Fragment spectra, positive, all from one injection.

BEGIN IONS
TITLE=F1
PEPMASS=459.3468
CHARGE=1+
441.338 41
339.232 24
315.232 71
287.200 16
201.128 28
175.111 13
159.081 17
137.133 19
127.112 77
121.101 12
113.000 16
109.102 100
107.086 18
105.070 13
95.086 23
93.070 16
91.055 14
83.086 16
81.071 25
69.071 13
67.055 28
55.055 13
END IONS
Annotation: The ion is C29H47O4+. (p = 0.98). Energy setting: 27.5.
Peaks:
- 55.055 C4H7+
- 67.055 C5H7+
- 69.071 C5H9+
- 81.071 C6H9+
- 83.086 C6H11+
- 91.055 C7H7+
- 93.070 C7H9+
- 95.086 C7H11+
- 105.070 C8H9+
- 107.086 C8H11+
- 109.102 C8H13+
- 121.101 C9H13+
- 127.112 C8H15O+
- 137.133 C10H17+
- 159.081 C11H11O+
- 175.111 C12H15O+
- 201.128 C14H17O+
- 315.232 C21H31O2+ (C8H16O2 lost)
- 441.338 C29H45O3+ (H2O lost)

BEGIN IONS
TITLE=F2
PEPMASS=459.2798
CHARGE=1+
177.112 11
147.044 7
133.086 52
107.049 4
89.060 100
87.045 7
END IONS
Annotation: Best structure, with high confidence: decaethylene glycol, OCCOCCOCCOCCOCCOCCOCCOCCOCCOCCO (C20H42O11, [M+H]+). Likely class: Organooxygen compounds. (p = 0.91). Energy setting: 27.5.
Peaks:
- 87.045 C4H7O2+
- 89.060 C4H9O2+ (*CCOCCO)
- 107.049 C7H7O+
- 133.086 C6H13O3+ (*CCOCCOCCO)
- 147.044 C9H7O2+
- 177.112 C8H17O4+ (*CCOCCOCCOCCO)
Chance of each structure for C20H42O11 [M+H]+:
- 91% decaethylene glycol, OCCOCCOCCOCCOCCOCCOCCOCCOCCOCCO
- 9% none of these

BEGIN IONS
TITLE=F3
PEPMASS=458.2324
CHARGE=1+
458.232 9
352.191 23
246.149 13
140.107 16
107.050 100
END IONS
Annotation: Precursor ion composition C29H32NO4+; no structure assigned. Energy setting: 27.5.
Peaks:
- 107.050 C7H7O+
- 140.107 C8H14NO+
- 246.149 C15H20NO2+
- 352.191 C22H26NO3+ (C7H6O lost)
- 458.232 C29H32NO4+ precursor

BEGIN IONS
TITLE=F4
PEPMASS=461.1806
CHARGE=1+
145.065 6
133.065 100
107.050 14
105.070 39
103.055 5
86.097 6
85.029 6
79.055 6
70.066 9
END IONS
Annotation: The ion is C24H29O9+. (p = 1.00). Energy setting: 27.5.
Peaks:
- 79.055 C6H7+
- 85.029 C4H5O2+
- 103.055 C8H7+
- 105.070 C8H9+
- 107.050 C7H7O+
- 133.065 C9H9O+
- 145.065 C10H9O+

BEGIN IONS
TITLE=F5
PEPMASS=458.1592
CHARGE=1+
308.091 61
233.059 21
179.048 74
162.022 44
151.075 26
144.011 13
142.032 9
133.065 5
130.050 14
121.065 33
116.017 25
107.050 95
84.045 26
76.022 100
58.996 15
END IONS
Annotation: Likely formula C19H27N3O8S ([M+H]+, ion C19H28N3O8S+). Likely class: Carboxylic acids and derivatives. (p = 0.98). Energy setting: 27.5.
Peaks:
- 58.996 C2H3S+
- 76.022 C2H6NS+
- 84.045 C4H6NO+
- 107.050 C7H7O+
- 116.017 C4H6NOS+
- 121.065 C8H9O+
- 130.050 C5H8NO3+
- 133.065 C9H9O+
- 142.032 C6H8NOS+
- 144.011 C5H6NO2S+
- 151.075 C9H11O2+
- 162.022 C5H8NO3S+
- 179.048 C5H11N2O3S+
- 308.091 C10H18N3O6S+ (C9H10O2 lost)

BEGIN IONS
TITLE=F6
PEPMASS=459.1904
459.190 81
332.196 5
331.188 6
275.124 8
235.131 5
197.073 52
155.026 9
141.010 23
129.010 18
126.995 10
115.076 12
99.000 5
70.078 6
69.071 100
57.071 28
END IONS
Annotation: Unassigned. Energy setting: 27.5.

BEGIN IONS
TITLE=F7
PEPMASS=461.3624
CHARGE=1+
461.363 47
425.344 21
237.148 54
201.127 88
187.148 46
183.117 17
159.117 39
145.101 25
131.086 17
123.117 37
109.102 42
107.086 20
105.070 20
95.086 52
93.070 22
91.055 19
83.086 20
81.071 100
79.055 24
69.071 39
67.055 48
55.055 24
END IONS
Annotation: The ion is C29H49O4+. (p = 0.96). Energy setting: 27.5.
Peaks:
- 55.055 C4H7+
- 67.055 C5H7+
- 69.071 C5H9+
- 79.055 C6H7+
- 81.071 C6H9+
- 83.086 C6H11+
- 91.055 C7H7+
- 93.070 C7H9+
- 95.086 C7H11+
- 105.070 C8H9+
- 107.086 C8H11+
- 109.102 C8H13+
- 123.117 C9H15+
- 131.086 C10H11+
- 145.101 C11H13+
- 159.117 C12H15+
- 183.117 C14H15+
- 187.148 C14H19+
- 201.127 C14H17O+
- 237.148 C14H21O3+
- 461.363 C29H49O4+ precursor

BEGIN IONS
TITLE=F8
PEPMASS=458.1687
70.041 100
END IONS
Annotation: Unassigned. Energy setting: 27.5.

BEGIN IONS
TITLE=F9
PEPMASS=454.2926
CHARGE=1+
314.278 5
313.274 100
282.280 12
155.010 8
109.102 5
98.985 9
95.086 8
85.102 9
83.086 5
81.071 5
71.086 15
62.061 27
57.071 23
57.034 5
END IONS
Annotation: Level 3: LPE 16:0 | C21H44NO7P | [M+H]+. Energy setting: 27.5.
Peaks:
- 57.034 C3H5O+
- 57.071 C4H9+
- 62.061 C2H8NO+
- 71.086 C5H11+
- 81.071 C6H9+
- 83.086 C6H11+
- 85.102 C6H13+
- 95.086 C7H11+
- 98.985 H4O4P+
- 109.102 C8H13+
- 155.010 C3H8O5P+
- 282.280 C18H36NO+ (C3H9O6P lost)
- 313.274 C19H37O3+ (C2H8NO4P lost)

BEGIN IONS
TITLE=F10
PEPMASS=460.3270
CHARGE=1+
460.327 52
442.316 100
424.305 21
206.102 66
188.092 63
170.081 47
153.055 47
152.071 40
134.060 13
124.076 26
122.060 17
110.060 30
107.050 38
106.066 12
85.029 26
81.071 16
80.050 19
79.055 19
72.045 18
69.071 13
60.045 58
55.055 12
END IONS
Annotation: Best ion formula, uncertain: C24H46NO7+. (p = 0.61). Energy setting: 27.5.
Peaks:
- 55.055 C4H7+
- 60.045 C2H6NO+
- 69.071 C5H9+
- 72.045 C3H6NO+
- 79.055 C6H7+
- 80.050 C5H6N+
- 81.071 C6H9+
- 85.029 C4H5O2+
- 106.066 C7H8N+
- 107.050 C7H7O+
- 110.060 C6H8NO+
- 122.060 C7H8NO+
- 124.076 C7H10NO+
- 134.060 C8H8NO+
- 152.071 C8H10NO2+
- 153.055 C8H9O3+
- 170.081 C8H12NO3+
- 188.092 C8H14NO4+
- 206.102 C8H16NO5+
- 442.316 C24H44NO6+ (H2O lost)
- 460.327 C24H46NO7+ precursor

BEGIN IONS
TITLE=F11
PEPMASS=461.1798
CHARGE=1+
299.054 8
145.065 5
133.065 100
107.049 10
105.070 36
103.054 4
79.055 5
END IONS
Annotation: The ion is C24H29O9+. (p = 1.00). Energy setting: 27.5.
Peaks:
- 79.055 C6H7+
- 103.054 C8H7+
- 105.070 C8H9+
- 107.049 C7H7O+
- 133.065 C9H9O+
- 145.065 C10H9O+

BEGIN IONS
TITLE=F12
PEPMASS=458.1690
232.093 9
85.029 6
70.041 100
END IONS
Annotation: No confident match or formula. Energy setting: 27.5.

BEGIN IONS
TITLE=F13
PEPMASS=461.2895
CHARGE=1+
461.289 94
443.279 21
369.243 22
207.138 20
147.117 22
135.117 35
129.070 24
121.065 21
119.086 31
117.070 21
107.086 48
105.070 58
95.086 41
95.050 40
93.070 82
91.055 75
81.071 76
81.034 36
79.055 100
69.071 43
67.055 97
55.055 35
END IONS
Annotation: The ion is C27H41O6+. (p = 0.97). Energy setting: 27.5.
Peaks:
- 55.055 C4H7+
- 67.055 C5H7+
- 69.071 C5H9+
- 79.055 C6H7+
- 81.034 C5H5O+
- 81.071 C6H9+
- 91.055 C7H7+
- 93.070 C7H9+
- 95.050 C6H7O+
- 95.086 C7H11+
- 105.070 C8H9+
- 107.086 C8H11+
- 117.070 C9H9+
- 119.086 C9H11+
- 121.065 C8H9O+
- 129.070 C10H9+
- 135.117 C10H15+
- 147.117 C11H15+
- 207.138 C13H19O2+
- 369.243 C24H33O3+ (C3H8O3 lost)
- 461.289 C27H41O6+ precursor

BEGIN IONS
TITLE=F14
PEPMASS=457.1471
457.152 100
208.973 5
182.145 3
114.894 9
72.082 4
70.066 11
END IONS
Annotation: No confident match or formula. Energy setting: 27.5.

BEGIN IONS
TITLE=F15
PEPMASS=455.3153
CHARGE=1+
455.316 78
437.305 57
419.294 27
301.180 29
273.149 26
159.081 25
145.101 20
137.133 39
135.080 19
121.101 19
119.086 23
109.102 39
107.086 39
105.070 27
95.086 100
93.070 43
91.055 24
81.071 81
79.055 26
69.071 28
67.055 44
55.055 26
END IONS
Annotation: The ion is C29H43O4+. (p = 1.00). Energy setting: 27.5.
Peaks:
- 55.055 C4H7+
- 67.055 C5H7+
- 69.071 C5H9+
- 79.055 C6H7+
- 81.071 C6H9+
- 91.055 C7H7+
- 93.070 C7H9+
- 95.086 C7H11+
- 105.070 C8H9+
- 107.086 C8H11+
- 109.102 C8H13+
- 119.086 C9H11+
- 121.101 C9H13+
- 135.080 C9H11O+
- 137.133 C10H17+
- 145.101 C11H13+
- 159.081 C11H11O+
- 273.149 C17H21O3+ (C12H22O lost)
- 301.180 C19H25O3+ (C10H18O lost)
- 419.294 C29H39O2+ (2 H2O lost)
- 437.305 C29H41O3+ (H2O lost)
- 455.316 C29H43O4+ precursor

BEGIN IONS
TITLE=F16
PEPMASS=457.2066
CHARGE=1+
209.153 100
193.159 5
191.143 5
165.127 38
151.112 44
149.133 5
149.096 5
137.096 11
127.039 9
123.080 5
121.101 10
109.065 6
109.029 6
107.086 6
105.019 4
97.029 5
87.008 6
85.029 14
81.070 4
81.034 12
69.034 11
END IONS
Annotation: The ion is C22H33O10+. Likely class: Fatty Acyls. (p = 0.99). Energy setting: 27.5.
Peaks:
- 69.034 C4H5O+
- 81.034 C5H5O+
- 81.070 C6H9+
- 85.029 C4H5O2+
- 87.008 C3H3O3+
- 97.029 C5H5O2+
- 105.019 C3H5O4+
- 107.086 C8H11+
- 109.029 C6H5O2+
- 109.065 C7H9O+
- 121.101 C9H13+
- 123.080 C8H11O+
- 127.039 C6H7O3+
- 137.096 C9H13O+
- 149.096 C10H13O+
- 149.133 C11H17+
- 151.112 C10H15O+
- 165.127 C11H17O+
- 191.143 C13H19O+
- 193.159 C13H21O+
- 209.153 C13H21O2+

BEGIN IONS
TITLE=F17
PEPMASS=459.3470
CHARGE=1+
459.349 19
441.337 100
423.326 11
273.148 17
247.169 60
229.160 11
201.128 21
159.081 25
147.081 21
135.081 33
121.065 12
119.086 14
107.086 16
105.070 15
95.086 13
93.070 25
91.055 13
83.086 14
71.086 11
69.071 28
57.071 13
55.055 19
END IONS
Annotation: The ion is C29H47O4+. (p = 0.98). Energy setting: 27.5.
Peaks:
- 55.055 C4H7+
- 57.071 C4H9+
- 69.071 C5H9+
- 71.086 C5H11+
- 83.086 C6H11+
- 91.055 C7H7+
- 93.070 C7H9+
- 95.086 C7H11+
- 105.070 C8H9+
- 107.086 C8H11+
- 119.086 C9H11+
- 121.065 C8H9O+
- 135.081 C9H11O+
- 147.081 C10H11O+
- 159.081 C11H11O+
- 201.128 C14H17O+
- 229.160 C16H21O+
- 247.169 C16H23O2+
- 273.148 C17H21O3+ (C12H26O lost)
- 423.326 C29H43O2+ (2 H2O lost)
- 441.337 C29H45O3+ (H2O lost)
- 459.349 C29H47O4+ precursor

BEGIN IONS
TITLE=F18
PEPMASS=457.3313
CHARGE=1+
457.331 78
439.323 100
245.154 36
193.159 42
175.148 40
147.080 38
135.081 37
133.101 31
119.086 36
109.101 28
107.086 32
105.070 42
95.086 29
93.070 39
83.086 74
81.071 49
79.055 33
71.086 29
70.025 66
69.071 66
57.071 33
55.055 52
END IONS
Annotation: The ion is C29H45O4+. (p = 0.96). Energy setting: 27.5.
Peaks:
- 55.055 C4H7+
- 57.071 C4H9+
- 69.071 C5H9+
- 71.086 C5H11+
- 79.055 C6H7+
- 81.071 C6H9+
- 83.086 C6H11+
- 93.070 C7H9+
- 95.086 C7H11+
- 105.070 C8H9+
- 107.086 C8H11+
- 109.101 C8H13+
- 119.086 C9H11+
- 133.101 C10H13+
- 135.081 C9H11O+
- 147.080 C10H11O+
- 175.148 C13H19+
- 193.159 C13H21O+
- 245.154 C16H21O2+
- 439.323 C29H43O3+ (H2O lost)
- 457.331 C29H45O4+ precursor

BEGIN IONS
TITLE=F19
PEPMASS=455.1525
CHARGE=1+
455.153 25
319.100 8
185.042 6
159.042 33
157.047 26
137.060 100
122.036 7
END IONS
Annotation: Likely formula C19H28O11 ([M+Na]+, ion C19H28NaO11+). (p = 0.99). Energy setting: 27.5.
Peaks:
- 137.060 C8H9O2+
- 157.047 C5H10NaO4+
- 159.042 C8H8NaO2+
- 185.042 C6H10NaO5+
- 319.100 C11H20NaO9+ (C8H8O2 lost)
- 455.153 C19H28NaO11+ precursor

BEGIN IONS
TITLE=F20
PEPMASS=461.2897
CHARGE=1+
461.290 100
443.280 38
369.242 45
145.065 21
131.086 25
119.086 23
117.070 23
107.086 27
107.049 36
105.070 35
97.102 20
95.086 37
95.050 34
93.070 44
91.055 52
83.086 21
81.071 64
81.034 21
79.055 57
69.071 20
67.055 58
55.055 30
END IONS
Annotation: The ion is C27H41O6+. (p = 0.97). Energy setting: 27.5.
Peaks:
- 55.055 C4H7+
- 67.055 C5H7+
- 69.071 C5H9+
- 79.055 C6H7+
- 81.034 C5H5O+
- 81.071 C6H9+
- 83.086 C6H11+
- 91.055 C7H7+
- 93.070 C7H9+
- 95.050 C6H7O+
- 95.086 C7H11+
- 97.102 C7H13+
- 105.070 C8H9+
- 107.049 C7H7O+
- 107.086 C8H11+
- 117.070 C9H9+
- 119.086 C9H11+
- 131.086 C10H11+
- 145.065 C10H9O+
- 369.242 C24H33O3+ (C3H8O3 lost)
- 443.280 C27H39O5+ (H2O lost)
- 461.290 C27H41O6+ precursor

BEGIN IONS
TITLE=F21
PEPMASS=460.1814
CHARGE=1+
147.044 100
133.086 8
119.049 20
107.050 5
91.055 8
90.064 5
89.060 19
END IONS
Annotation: Likely formula C20H26O11 ([M+NH4]+, ion C20H30NO11+). (p = 0.95). Energy setting: 27.5.
Peaks:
- 89.060 C4H9O2+
- 91.055 C7H7+
- 107.050 C7H7O+
- 119.049 C8H7O+
- 133.086 C6H13O3+
- 147.044 C9H7O2+

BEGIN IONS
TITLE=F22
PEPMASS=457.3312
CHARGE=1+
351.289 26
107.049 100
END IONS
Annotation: The ion is C29H45O4+. (p = 0.97). Energy setting: 27.5.
Peaks:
- 107.049 C7H7O+

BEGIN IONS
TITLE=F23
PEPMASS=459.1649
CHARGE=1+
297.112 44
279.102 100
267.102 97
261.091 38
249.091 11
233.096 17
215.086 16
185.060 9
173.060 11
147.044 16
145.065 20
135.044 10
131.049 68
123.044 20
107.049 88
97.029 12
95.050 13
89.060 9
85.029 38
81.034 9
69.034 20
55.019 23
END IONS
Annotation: The ion is C24H27O9+. (p = 0.98). Energy setting: 27.5.
Peaks:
- 55.019 C3H3O+
- 69.034 C4H5O+
- 81.034 C5H5O+
- 85.029 C4H5O2+
- 89.060 C4H9O2+
- 95.050 C6H7O+
- 97.029 C5H5O2+
- 107.049 C7H7O+
- 123.044 C7H7O2+
- 131.049 C9H7O+
- 135.044 C8H7O2+
- 145.065 C10H9O+
- 147.044 C9H7O2+
- 173.060 C11H9O2+
- 185.060 C12H9O2+
- 215.086 C17H11+
- 233.096 C17H13O+
- 261.091 C18H13O2+ (C6H14O7 lost)
- 267.102 C17H15O3+ (C7H12O6 lost)
- 279.102 C18H15O3+ (C6H12O6 lost)
- 297.112 C18H17O4+ (C6H10O5 lost)

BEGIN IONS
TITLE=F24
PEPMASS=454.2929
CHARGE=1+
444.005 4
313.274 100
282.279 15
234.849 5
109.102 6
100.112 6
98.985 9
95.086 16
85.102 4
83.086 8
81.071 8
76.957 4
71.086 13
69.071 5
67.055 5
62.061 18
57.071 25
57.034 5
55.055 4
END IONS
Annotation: Lipid: LPE 16:0 (C21H44NO7P, [M+H]+). Energy setting: 27.5.
Peaks:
- 55.055 C4H7+
- 57.034 C3H5O+
- 57.071 C4H9+
- 62.061 C2H8NO+
- 67.055 C5H7+
- 69.071 C5H9+
- 71.086 C5H11+
- 81.071 C6H9+
- 83.086 C6H11+
- 85.102 C6H13+
- 95.086 C7H11+
- 98.985 H4O4P+
- 100.112 C6H14N+
- 109.102 C8H13+
- 313.274 C19H37O3+ (C2H8NO4P lost)

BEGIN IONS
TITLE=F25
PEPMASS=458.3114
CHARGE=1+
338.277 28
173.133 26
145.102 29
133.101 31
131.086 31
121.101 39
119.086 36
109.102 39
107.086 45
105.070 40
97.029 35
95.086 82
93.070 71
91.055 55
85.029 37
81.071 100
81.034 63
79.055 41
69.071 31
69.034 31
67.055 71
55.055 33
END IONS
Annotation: Likely formula C24H40O7 ([M+NH4]+, ion C24H44NO7+). (p = 0.98). Energy setting: 27.5.
Peaks:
- 55.055 C4H7+
- 67.055 C5H7+
- 69.034 C4H5O+
- 69.071 C5H9+
- 79.055 C6H7+
- 81.034 C5H5O+
- 81.071 C6H9+
- 85.029 C4H5O2+
- 91.055 C7H7+
- 93.070 C7H9+
- 95.086 C7H11+
- 97.029 C5H5O2+
- 105.070 C8H9+
- 107.086 C8H11+
- 109.102 C8H13+
- 119.086 C9H11+
- 121.101 C9H13+
- 131.086 C10H11+
- 133.101 C10H13+
- 145.102 C11H13+
- 173.133 C13H17+

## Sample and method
Organism listed for the study: Cucurbita moschata
Instrument: Q Exactive
Project: Reference metabolome of Cucurbita moschata, several tissues, redundant spectra removed
